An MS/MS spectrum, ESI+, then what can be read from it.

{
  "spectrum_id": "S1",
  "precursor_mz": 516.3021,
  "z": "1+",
  "peaks": [[499.2759, 100.0, "C22H43O12+"], [89.0603, 79.2, "C4H9O2+"], [133.0862, 33.8, "C6H13O3+"], [87.0447, 32.5, "C4H7O2+"], [99.0448, 24.8, "C5H7O2+"], [111.0445, 23.1, "C6H7O2+"], [69.0343, 18.5, "C4H5O+"], [155.0704, 17.3, "C8H11O3+"], [71.0864, 15.7, "C5H11+"], [500.2784, 15.5], [129.0551, 14.6, "C6H9O3+"], [57.0708, 14.2, "C4H9+"], [83.0499, 13.0, "C5H7O+"], [59.0612, 13.0], [85.1019, 12.0, "C6H13+"], [516.3009, 10.4, "C22H46NO12+ precursor"], [88.1127, 5.8], [177.1123, 5.3, "C8H17O4+"], [73.0293, 5.2, "C3H5O2+"], [125.0598, 5.0, "C7H9O2+"], [101.0602, 5.0, "C5H9O2+"], [261.1339, 4.3, "C12H21O6+"], [305.1587, 4.2]]
}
Likely formula C22H42O12 ([M+NH4]+, ion C22H46NO12+). RT = 1.6 min.
Possible structures for C22H42O12 [M+NH4]+ (probability): OCCOCCOCCOCCOC1COC2C(OCCOCCOCCOCCO)COC12, p=0.21; O=C(CCCCC(=O)OCCOCCOCCOCCO)OCCOCCOCCOCCO, p=0.03; none of these, p=0.76

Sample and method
Species: Homo sapiens
MS platform: Q-Exactive
Preparation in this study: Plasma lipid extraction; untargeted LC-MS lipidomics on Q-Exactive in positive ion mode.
Material: plasma
Clinical group: early-stage lung cancer
Method: positive mode LC-MS, Q-Exactive
Title: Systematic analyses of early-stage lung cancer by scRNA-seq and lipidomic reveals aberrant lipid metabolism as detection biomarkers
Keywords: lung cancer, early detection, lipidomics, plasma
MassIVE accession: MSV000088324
